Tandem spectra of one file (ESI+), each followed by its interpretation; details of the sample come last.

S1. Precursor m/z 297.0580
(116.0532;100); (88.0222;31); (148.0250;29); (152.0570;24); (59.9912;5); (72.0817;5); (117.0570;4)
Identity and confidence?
Tentative: Disulfiram (C10H20N2S4, [M+H]+), CCN(CC)C(=S)SSC(=S)N(CC)CC, or a close isomer. RT = 148 s

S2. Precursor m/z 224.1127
(188.0918;100) C8H14NO4+; (206.1024;79) C8H16NO5+; (164.0920;66) C6H14NO4+; (60.0453;62) C2H6NO+; (146.0813;56) C6H12NO3+; (111.0444;33) C6H7O2+; (129.0549;29) C6H9O3+; (110.0604;27) C6H8NO+; (128.0708;19) C6H10NO2+; (69.0343;17) C4H5O+; (182.1027;17) C6H16NO5+; (178.0726;17); (165.1035;14); (209.0921;13)
What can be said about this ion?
Ion C8H18NO6+, likely [M+H]+ of C8H17NO6; structure open. Likely class: Organooxygen compounds. RT = 134 s.
Chance of each structure for C8H17NO6 [M+H]+: 45% N-(1,3,4,5,6-pentahydroxyhexan-2-yl)acetamide, CC(=O)NC(CO)C(O)C(O)C(O)CO; 10% N-[(2S,3R,4R,5R)-2,3,4,5,6-pentahydroxyhexyl]acetamide, CC(=O)NCC(O)C(O)C(O)C(O)CO; 4% CC(=O)NC(CO)C(O)C(CO)OCO; 41% not listed

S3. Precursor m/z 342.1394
(85.0291;100) C4H5O2+; (127.0392;77) C6H7O3+; (145.0497;62) C6H9O4+; (97.0290;45) C5H5O2+; (69.0343;10) C4H5O+; (163.0603;9) C6H11O5+; (99.0446;7) C5H7O2+; (109.0288;6) C6H5O2+; (128.0424;5); (81.0343;5) C5H5O+; (146.0530;4); (91.0395;4) C3H7O3+
Which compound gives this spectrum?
Ion C12H24NO10+, likely [M+NH4]+ of C12H20O10; structure open. RT = 139 s.
Chance of each structure for C12H20O10 [M+NH4]+: 11% bis-fructose 2',1:2,1'-dianhydride, OCC1OC2(COC3(CO2)OC(CO)C(O)C3O)C(O)C1O; 10% OCC1OC(O)C(O)C(O)C1OC1OC2COC(C2O)C1O; 10% OCC1OC2OCC3(OCC(O)C(O)C3O)OC2C(O)C1O; 10% OCC1OC2OC3C(OC(CO)C(O)C3O)OC2C(O)C1O; 9% OCC1OC2OCC3(OC(CO)C(O)C3O)OC2C(O)C1O; 50% not listed

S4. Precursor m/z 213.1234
(213.1236;100) C10H17N2O3+ precursor; (177.1025;45) C10H13N2O+; (195.1131;39) C10H15N2O2+; (135.0919;24) C8H11N2+; (126.0917;14) C7H12NO+; (149.1076;10) C9H13N2+; (168.0658;9) C8H10NO3+; (123.0920;8) C7H11N2+; (195.0405;8); (70.0660;5) C4H8N+; (84.0451;5) C4H6NO+; (84.0814;4) C5H10N+; (195.0771;4); (165.1025;4) C9H13N2O+
Which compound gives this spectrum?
Composition C10H17N2O3+; not identified further. RT = 156 s

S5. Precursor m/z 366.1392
(204.0869;100) C8H14NO5+; (165.0695;85) C13H9+; (114.0554;30) C5H8NO2+; (85.0292;30) C4H5O2+; (277.1219;27); (126.0553;24) C6H8NO2+; (168.0656;21) C8H10NO3+; (97.0290;21) C5H5O2+; (237.0908;20); (115.0870;19); (127.0393;17) C6H7O3+; (138.0551;16) C7H8NO2+; (347.0951;15); (186.0762;14) C8H12NO4+
Which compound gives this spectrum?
Composition C14H24NO10+; not identified further. Likely class: Organooxygen compounds. RT = 154 s

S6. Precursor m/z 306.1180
(288.1077;100) C12H18NO7+; (157.0609;96); (306.1183;94) C12H20NO8+ precursor; (139.0503;50); (144.0657;37) C6H10NO3+; (85.0291;28) C4H5O2+; (97.0290;28) C5H5O2+; (127.0392;28) C6H7O3+; (162.0763;26) C6H12NO4+; (270.0970;22) C12H16NO6+; (99.0446;21) C5H7O2+; (290.1241;18); (289.1102;17); (202.0710;14) C8H12NO5+
Best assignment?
Composition C12H20NO8+; not identified further. RT = 161 s

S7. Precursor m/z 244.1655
(145.1338;100) C7H17N2O+; (202.1554;31) C9H20N3O2+; (128.1073;20) C7H14NO+; (225.1237;15); (183.1131;14) C9H15N2O2+; (200.1397;14) C9H18N3O2+; (86.0971;13) C5H12N+; (207.1130;12); (229.0821;10); (146.1376;7); (165.1024;7) C9H13N2O+; (100.0399;6) C4H6NO2+; (227.1033;5); (189.1025;5)
Identity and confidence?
Ion C11H22N3O3+, likely [M+H]+ of C11H21N3O3; structure open. Likely class: Carboxylic acids and derivatives. RT = 157 s.
Chance of each structure for C11H21N3O3 [M+H]+: 19% CC(=O)NCCCCCNC(=O)CNC(C)=O (in silico); 81% not listed

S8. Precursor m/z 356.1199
(224.0780;100) C8H10N5O3+; (178.0726;34) C7H8N5O+; (226.1188;19) C10H16N3O3+; (116.0533;11); (225.0812;10); (240.0729;10) C8H10N5O4+; (180.1133;6) C9H14N3O+; (57.0708;6) C4H9+; (172.1156;5); (103.0758;5) C5H11O2+
Best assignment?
Ion C13H18N5O7+, likely [M+H]+ of C13H17N5O7; structure open. RT = 158 s.
Chance of each structure for C13H17N5O7 [M+H]+: 28% CC(Nc1nc(O)c2ncn(C3OC(CO)C(O)C3O)c2n1)C(=O)O; 72% not listed

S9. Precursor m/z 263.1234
(185.0922;100) C8H13N2O3+; (126.0551;59) C6H8NO2+; (186.0764;51) C8H12NO4+; (144.0656;50) C6H10NO3+; (114.0553;32) C5H8NO2+; (203.1028;27) C8H15N2O4+; (156.0655;26) C7H10NO3+; (96.0449;23) C5H6NO+; (138.0550;22) C7H8NO2+; (202.0710;22) C8H12NO5+; (245.1132;19) C10H17N2O5+; (60.0453;17) C2H6NO+; (84.0450;15) C4H6NO+; (168.0655;15) C8H10NO3+
What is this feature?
Composition C10H19N2O6+; not identified further. RT = 165 s

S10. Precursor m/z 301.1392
(84.0815;100) C5H10N+; (139.0868;84) C7H11N2O+; (157.0973;82) C7H13N2O2+; (189.1235;75) C8H17N2O3+; (139.0503;71) C6H7N2O2+; (114.0554;58) C5H8NO2+; (223.1080;54) C11H15N2O3+; (207.1131;48) C11H15N2O2+; (115.0869;43) C5H11N2O+; (113.0601;42) C6H9O2+; (286.0472;42); (121.0765;40) C7H9N2+; (126.0916;39) C7H12NO+; (301.1410;32) C13H21N2O6+ precursor
What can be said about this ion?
Best ion formula, uncertain: C13H21N2O6+. RT = 155 s

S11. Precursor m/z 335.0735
(98.9847;100) H4O4P+; (173.0212;30) C3H10O6P+; (261.0372;22) C6H14O9P+; (109.0288;21) C6H5O2+; (81.0343;10) C5H5O+; (163.0605;7) C6H11O5+; (127.0393;5) C6H7O3+; (89.0604;5) C4H9O2+; (99.0446;4) C5H7O2+
What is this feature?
Ion C9H20O11P+, likely [M+H]+ of C9H19O11P; structure open. Likely class: Glycerophospholipids. RT = 169 s.
Chance of each structure for C9H19O11P [M+H]+: 22% Glycerylphosphoinositol, O=P(O)(OCC(O)CO)OC1C(O)C(O)C(O)C(O)C1O; 4% O=P(O)(OCC(O)CO)OC1OC(CO)C(O)C(O)C1O; 3% O=P(O)(OC(CO)CO)OC1C(O)C(O)C(O)C(O)C1O (in silico); 71% not listed

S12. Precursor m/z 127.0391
(127.0392;100) C6H7O3+ precursor; (109.0288;68) C6H5O2+; (69.0343;42) C4H5O+; (81.0342;33) C5H5O+; (125.0430;26); (99.0446;12) C5H7O2+; (86.0607;11); (53.0395;9) C4H5+; (97.0289;8) C5H5O2+; (84.0450;7); (55.0188;7) C3H3O+; (87.0684;6); (85.0291;6) C4H5O2+; (84.0814;6)
What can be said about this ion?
Composition C6H7O3+; not identified further. RT = 134 s

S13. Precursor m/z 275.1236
(86.0607;100) C4H8NO+; (275.1255;81) C11H19N2O6+ precursor; (130.0501;68) C5H8NO3+; (138.0551;58) C7H8NO2+; (126.0553;50) C6H8NO2+; (257.1130;41) C11H17N2O5+; (125.0712;40) C6H9N2O+; (169.0973;39) C8H13N2O2+; (97.0290;29) C5H5O2+; (70.0660;28) C4H8N+; (84.0451;28) C4H6NO+; (197.0923;24) C9H13N2O3+; (258.0963;23); (159.0767;23) C6H11N2O3+
Which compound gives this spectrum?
Composition C11H19N2O6+; not identified further. RT = 144 s

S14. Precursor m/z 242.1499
(200.1396;100) C9H18N3O2+; (183.1131;100) C9H15N2O2+; (242.1502;43) C11H20N3O3+ precursor; (138.0915;24) C8H12NO+; (225.1235;17) C11H17N2O3+; (84.0451;15) C4H6NO+; (207.1130;11) C11H15N2O2+; (184.1168;10); (201.1234;10) C9H17N2O3+; (201.1427;10); (84.0814;9) C5H10N+; (225.0882;9); (189.1023;8) C11H13N2O+; (126.0917;8) C7H12NO+
Identity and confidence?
Composition C11H20N3O3+; not identified further. RT = 141 s

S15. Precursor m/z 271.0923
(139.0503;100) C6H7N2O2+; (97.0290;24) C5H5O2+; (271.0926;16) C11H15N2O6+ precursor; (123.0556;13) C6H7N2O+; (133.0499;12) C5H9O4+; (85.0291;11) C4H5O2+; (210.1322;9); (115.0393;9) C5H7O3+; (69.0344;9) C4H5O+; (230.1504;9); (73.0292;8) C3H5O2+; (213.1232;8); (228.1346;8); (141.0659;8) C6H9N2O2+
What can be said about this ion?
Composition C11H15N2O6+; not identified further. RT = 168 s

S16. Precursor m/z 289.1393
(289.1398;100) C12H21N2O6+ precursor; (139.0503;48) C6H7N2O2+; (272.1122;47); (157.0610;47) C6H9N2O3+; (271.1289;40) C12H19N2O5+; (127.0393;40) C6H7O3+; (253.1185;21) C12H17N2O4+; (235.1081;20) C12H15N2O3+; (217.0975;20) C12H13N2O2+; (97.0290;17) C5H5O2+; (85.0291;16) C4H5O2+; (241.1183;14) C11H17N2O4+; (211.1079;12) C10H15N2O3+; (99.0445;11) C5H7O2+
Best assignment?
Composition C12H21N2O6+; not identified further. RT = 176 s

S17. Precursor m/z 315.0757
(97.0290;100) C5H5O2+; (137.0460;15) C5H5N4O+; (98.0322;5); (156.0884;5); (300.0628;5)
What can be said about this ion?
Composition C11H15N4O5S+; not identified further. Likely class: 5'-deoxyribonucleosides. RT = 174 s

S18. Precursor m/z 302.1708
(84.0814;100) C5H10N+; (189.1235;80) C8H17N2O3+; (139.0503;57) C6H7N2O2+; (114.0554;48) C5H8NO2+; (129.1024;27) C6H13N2O+; (157.0973;23) C7H13N2O2+; (260.1604;23) C11H22N3O4+; (126.0916;20) C7H12NO+; (113.0601;15) C6H9O2+; (115.0870;14) C5H11N2O+; (171.0765;14) C7H11N2O3+; (139.0865;13) C7H11N2O+; (207.1129;12) C11H15N2O2+; (172.0968;12) C8H14NO3+
What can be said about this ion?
Ion C13H24N3O5+, likely [M+H]+ of C13H23N3O5; structure open. Likely class: Carboxylic acids and derivatives. RT = 146 s

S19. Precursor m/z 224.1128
(188.0920;100) C8H14NO4+; (164.0921;73) C6H14NO4+; (206.1026;70) C8H16NO5+; (146.0814;63) C6H12NO3+; (60.0453;57) C2H6NO+; (222.1603;53); (163.1232;46); (111.0446;31) C6H7O2+; (110.0606;30) C6H8NO+; (129.0549;29) C6H9O3+; (128.0710;16) C6H10NO2+; (69.0343;14) C4H5O+; (178.0728;13); (182.1023;12) C6H16NO5+
What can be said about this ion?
Ion C8H18NO6+, likely [M+H]+ of C8H17NO6; structure open. Likely class: Organooxygen compounds. RT = 157 s.
Chance of each structure for C8H17NO6 [M+H]+: 45% N-(1,3,4,5,6-pentahydroxyhexan-2-yl)acetamide, CC(=O)NC(CO)C(O)C(O)C(O)CO; 10% N-[(2S,3R,4R,5R)-2,3,4,5,6-pentahydroxyhexyl]acetamide, CC(=O)NCC(O)C(O)C(O)C(O)CO; 4% CC(=O)NC(CO)C(O)C(CO)OCO; 41% not listed

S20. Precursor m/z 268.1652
(209.1287;100) C11H17N2O2+; (226.1552;58) C11H20N3O2+; (268.1657;52) C13H22N3O3+ precursor; (210.1320;12); (227.1587;7); (98.9848;5); (125.0711;4) C6H9N2O+; (136.0619;4); (250.1554;4) C13H20N3O2+
Best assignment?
Ion C13H22N3O3+, likely [M+H]+ of C13H21N3O3; structure open. Likely class: Carboxylic acids and derivatives. RT = 166 s.
Chance of each structure for C13H21N3O3 [M+H]+: 21% CC(=O)NCCCCC1NC(=O)C2CCCN2C1=O (in silico); 79% not listed

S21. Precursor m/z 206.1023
(188.0920;100) C8H14NO4+; (146.0813;83) C6H12NO3+; (138.0551;73) C7H8NO2+; (164.0920;69) C6H14NO4+; (60.0453;67) C2H6NO+; (206.1025;57) C8H16NO5+ precursor; (144.0656;38) C6H10NO3+; (111.0445;34) C6H7O2+; (126.0553;33) C6H8NO2+; (129.0548;31) C6H9O3+; (110.0605;27) C6H8NO+; (164.0568;22) C5H10NO5+; (114.0553;22) C5H8NO2+; (84.0451;21) C4H6NO+
Best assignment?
Composition C8H16NO5+; not identified further. RT = 150 s.
Chance of each structure: 16% 1-Deoxy-N-acetylglucosamine, CC(=O)NC1COC(CO)C(O)C1O as [M+H]+; 11% N-(1,3,4,5,6-pentahydroxyhexan-2-yl)acetamide, CC(=O)NC(CO)C(O)C(O)C(O)CO as [M+H-H2O]+; 5% 2-(Acetylamino)-2,6-Dideoxy-Alpha-Galactopyranose, CC(=O)NC1C(O)OC(C)C(O)C1O as [M+H]+; 5% CC(=O)NC1C(O)COC(CO)C1O as [M+H]+; 3% CC(=O)NCC1OC(CO)C(O)C1O as [M+H]+; 60% not listed

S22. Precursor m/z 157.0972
(115.0869;100) C5H11N2O+; (98.0606;31) C5H8NO+; (157.0972;11) C7H13N2O2+ precursor; (72.0816;6) C4H10N+; (114.0918;5) C6H12NO+; (116.0904;4); (70.0659;4) C4H8N+
Best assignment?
Composition C7H13N2O2+; not identified further. RT = 161 s

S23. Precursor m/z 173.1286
(114.0917;100) C6H12NO+; (131.1181;84) C6H15N2O+; (173.1286;25) C8H17N2O2+ precursor; (72.0816;17) C4H10N+; (113.1077;7) C6H13N2+; (157.0972;6); (115.0951;6); (132.1218;5)
Best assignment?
[M+H]+, C8H16N2O2, CC(=O)NCCCCNC(C)=O, N-(4-acetamidobutyl)acetamide [level 2] No standard was run, so an isomer is possible. RT = 143 s

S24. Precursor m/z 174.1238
(157.0974;100) C7H13N2O2+; (115.0870;71) C5H11N2O+; (114.0918;65) C6H12NO+; (131.1181;42) C6H15N2O+; (156.0115;25); (57.0708;18) C4H9+; (72.0816;12) C4H10N+; (98.0606;9) C5H8NO+; (116.0532;7); (158.1010;6); (59.9911;6)
What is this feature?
Ion C7H16N3O2+, likely [M+H]+ of C7H15N3O2; structure open. RT = 154 s.
Chance of each structure for C7H15N3O2 [M+H]+: 21% N-[4-(carbamoylamino)butyl]acetamide, CC(=O)NCCCCNC(N)=O (in silico); 79% not listed

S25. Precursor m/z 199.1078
(199.1078;100) C9H15N2O3+ precursor; (181.0972;76) C9H13N2O2+; (163.0867;65) C9H11N2O+; (140.0708;46) C7H10NO2+; (183.0767;35) C8H11N2O3+; (156.1021;34) C8H14NO2+; (197.1289;28); (179.1180;26); (121.0764;26) C7H9N2+; (159.1129;24); (183.1128;22); (70.0659;21) C4H8N+; (155.0814;18) C7H11N2O2+; (111.0445;18) C6H7O2+
What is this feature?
Ion C9H15N2O3+, likely [M+H]+ of C9H14N2O3; structure open. RT = 139 s

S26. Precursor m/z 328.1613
(223.1191;100) C10H15N4O2+; (240.1455;91) C10H18N5O2+; (282.1562;68) C12H20N5O3+; (70.0659;49) C4H8N+; (265.1295;32) C12H17N4O3+; (181.0972;31) C9H13N2O2+; (120.0659;27) C4H10NO3+; (171.0878;24) C6H11N4O2+; (286.1510;23) C11H20N5O4+; (222.1350;21); (116.0710;19) C5H10NO2+; (283.1357;19); (139.0867;19) C7H11N2O+; (209.0923;18) C10H13N2O3+
Which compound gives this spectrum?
Ion C13H22N5O5+, likely [M+H]+ of C13H21N5O5; structure open. RT = 134 s

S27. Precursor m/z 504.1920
(85.0291;100) C4H5O2+; (145.0497;89) C6H9O4+; (127.0392;52) C6H7O3+; (97.0290;21) C5H5O2+; (163.0603;17) C6H11O5+; (109.0288;9) C6H5O2+; (91.0396;8) C3H7O3+; (69.0343;7) C4H5O+; (99.0446;6) C5H7O2+; (146.0531;5); (86.0323;4)
Annotation?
Ion C18H34NO15+, likely [M+NH4]+ of C18H30O15; structure open. RT = 164 s

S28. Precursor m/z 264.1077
(264.1083;100) C10H18NO7+ precursor; (144.0658;23) C6H10NO3+; (246.0979;17) C10H16NO6+; (202.0713;15) C8H12NO5+; (100.0399;13) C4H6NO2+; (142.0501;11) C6H8NO3+; (204.0874;11) C8H14NO5+; (187.1084;11); (236.1136;9) C9H18NO6+; (100.0762;8) C5H10NO+; (116.0710;8) C5H10NO2+; (247.1303;8); (218.1026;7) C9H16NO5+; (174.0762;7) C7H12NO4+
What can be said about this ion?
Composition C10H18NO7+; not identified further. RT = 158 s

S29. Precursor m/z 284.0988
(152.0568;100) C5H6N5O+; (115.0869;48) C5H11N2O+; (130.0500;20) C5H8NO3+; (181.0973;10) C9H13N2O2+; (70.0659;5) C4H8N+; (153.0611;4); (226.1186;4)
Which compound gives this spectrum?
Ion C10H14N5O5+, likely [M+H]+ of C10H13N5O5; structure open. RT = 149 s.
Chance of each structure for C10H13N5O5 [M+H]+: 35% Guanosine, Nc1nc2c(ncn2C2OC(CO)C(O)C2O)c(=O)[nH]1; 65% not listed

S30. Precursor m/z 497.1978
(138.0551;100) C7H8NO2+; (126.0553;50) C6H8NO2+; (204.0870;47) C8H14NO5+ HexNAc oxonium; (168.0657;41) C8H10NO3+; (186.0763;34) C8H12NO4+; (144.0657;15) C6H10NO3+; (102.0555;9); (338.1349;8); (139.0586;7); (84.0451;6) C4H6NO+; (209.0924;5); (90.0556;5); (325.2739;5)
What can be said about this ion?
(NAG)(NAM)-None, C19H32N2O13, [M+H]+, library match (level 2). SMILES CC(=O)NC1C(OC2C(CO)OC(O)C(NC(C)=O)C2OC(C)C(=O)O)OC(CO)C(O)C1O. Class: Organic oxygen compounds / Organooxygen compounds. RT = 136 s

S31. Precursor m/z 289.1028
(139.0503;100) C6H7N2O2+; (157.0609;93) C6H9N2O3+; (272.1131;63); (127.0392;39) C6H7O3+; (115.0870;38) C5H11N2O+; (97.0290;20) C5H5O2+; (271.0929;17) C11H15N2O6+; (70.0660;15) C4H8N+; (116.0903;15); (130.0501;14) C5H8NO3+; (85.0291;14) C4H5O2+; (164.0933;13); (99.0444;12) C5H7O2+; (114.0554;11) C5H8NO2+
Best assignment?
Ion C11H17N2O7+, likely [M+H]+ of C11H16N2O7; structure open. RT = 153 s

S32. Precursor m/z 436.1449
(130.0501;100) C5H8NO3+; (238.0712;71) C11H12NO5+; (97.0289;26) C5H5O2+; (226.0712;19) C10H12NO5+; (256.0817;16) C11H14NO6+; (142.0500;12) C6H8NO3+; (192.0659;11) C10H10NO3+; (127.0394;8) C6H7O3+; (239.0743;7); (85.0291;7) C4H5O2+; (84.0450;6) C4H6NO+; (274.0923;6) C11H16NO7+; (109.0288;5) C6H5O2+; (131.0535;5)
What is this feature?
Composition C17H26NO12+; not identified further. RT = 141 s

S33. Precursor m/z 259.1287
(84.0451;100) C4H6NO+; (197.1287;61) C10H17N2O2+; (97.0289;51) C5H5O2+; (130.0501;48) C5H8NO3+; (259.1291;39) C11H19N2O5+ precursor; (128.0709;37) C6H10NO2+; (70.0659;29) C4H8N+; (241.1187;23) C11H17N2O4+; (205.0973;22) C11H13N2O2+; (129.0659;20) C5H9N2O2+; (241.0819;20); (223.1074;18) C11H15N2O3+; (181.0972;17) C9H13N2O2+; (82.0658;14) C5H8N+
What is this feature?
Composition C11H19N2O5+; not identified further. RT = 145 s

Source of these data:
Organism: Streptomyces nojiriensis
MS platform: Q Exactive HF
This injection: genome: CP071139; strain: JCM 3382; material: culture extract; genotype: wild type
Data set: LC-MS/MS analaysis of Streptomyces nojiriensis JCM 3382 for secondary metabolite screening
Tags: Streptomyces nojiriensis JCM 3382, antibiotics, nojirimycin, biosynthetic gene cluster, secondary metabolism, comparative genomics
MassIVE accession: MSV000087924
